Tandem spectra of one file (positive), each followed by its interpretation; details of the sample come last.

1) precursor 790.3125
85.0290|16 "C4H5O2+"
87.0083|7 "C3H3O3+"
105.0186|7 "C3H5O4+"
109.0287|7 "C6H5O2+"
127.0391|10 "C6H7O3+"
131.0491|8 "C9H7O+"
133.0648|16 "C9H9O+"
137.0596|100 "C8H9O2+"
151.0752|7 "C9H11O2+"
163.0753|26 "C10H11O2+"
207.1378|7 "C13H19O2+"
295.1325|11 "C19H19O3+"
327.1588|37 "C20H23O4+"
345.1696|9 "C20H25O5+"
Which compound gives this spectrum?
Ion C35H52NO19+, likely [M+NH4]+ of C35H48O19; structure open. Estimated probability 0.97. Energy setting: 27.5.
Chance of each structure for C35H48O19 [M+NH4]+: COc1cc(CC(COC2OC(CO)C(O)C(O)C2O)C(COC2OC(COC(=O)CC(=O)O)C(O)C(O)C2O)Cc2ccc(O)c(OC)c2)ccc1O (in silico) (0.13); none of these (0.87)

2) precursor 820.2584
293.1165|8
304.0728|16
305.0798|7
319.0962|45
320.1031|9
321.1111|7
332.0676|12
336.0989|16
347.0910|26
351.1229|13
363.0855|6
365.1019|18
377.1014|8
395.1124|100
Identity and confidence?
No confident match or formula. Energy setting: 27.5.

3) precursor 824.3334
103.0546|12 "C8H7+"
106.0417|14 "C7H6O+•"
121.0650|16 "C8H9O+"
131.0493|12 "C9H7O+"
149.0597|25 "C9H9O2+"
163.0752|14 "C10H11O2+"
167.0703|30 "C9H11O3+"
177.0546|17 "C10H9O3+"
181.0495|42 "C9H9O4+"
181.0855|15 "C10H13O3+"
191.0702|51 "C11H11O3+"
209.0807|100 "C11H13O4+"
263.0914|11 "C14H15O5+"
417.1540|23 "C22H25O8+"
Which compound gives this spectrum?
Ion C39H54NO18+, likely [M+NH4]+ of C39H50O18; structure open. Class: Lignan glycosides. Estimated probability 0.99. Energy setting: 27.5.

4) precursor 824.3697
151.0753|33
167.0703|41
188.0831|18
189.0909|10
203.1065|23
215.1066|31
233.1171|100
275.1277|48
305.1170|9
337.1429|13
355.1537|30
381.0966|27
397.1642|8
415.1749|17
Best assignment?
Unknown. Energy setting: 27.5.

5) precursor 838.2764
81.0341|6 "C5H5O+"
85.0291|5 "C4H5O2+"
99.0445|6 "C5H7O2+"
109.0288|9 "C6H5O2+"
117.0337|12 "C8H5O+"
127.0391|22 "C6H7O3+"
145.0284|37 "C9H5O2+"
149.0596|4 "C9H9O2+"
169.0495|13 "C8H9O4+"
177.0546|100 "C10H9O3+"
229.0704|5 "C10H13O6+"
303.0864|6 "C16H15O6+"
345.0967|16 "C18H17O7+"
557.1650|9 "C28H29O12+"
What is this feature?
Smiglaside C (Not validated), COc1cc(C=CC(=O)OCC2OC(CO)(OC3OC(COC(C)=O)C(OC(C)=O)C(O)C3OC(C)=O)C(OC(=O)C=Cc3ccc(O)c(OC)c3)C2O)ccc1O or a close isomer (C38H44O20, [M+NH4]+). Class: Carboxylic acids and derivatives. Estimated probability 0.93. Energy setting: 27.5.
Chance of each structure for C38H44O20 [M+NH4]+: Smiglaside C (Not validated), COc1cc(C=CC(=O)OCC2OC(CO)(OC3OC(COC(C)=O)C(OC(C)=O)C(O)C3OC(C)=O)C(OC(=O)C=Cc3ccc(O)c(OC)c3)C2O)ccc1O (0.33); COc1cc(C=CC(=O)OCC2OC(COC(C)=O)(OC3OC(COC(C)=O)C(O)C(O)C3O)C(OC(=O)C=Cc3ccc(O)c(OC)c3)C2OC(C)=O)ccc1O (0.03); none of these (0.64)

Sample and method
Source given for the study: Rostellularia procumbens
Mass spectrometer: Q Exactive
Title: Reference metabolome of Rostellularia procumbens, several tissues, redundant spectra removed
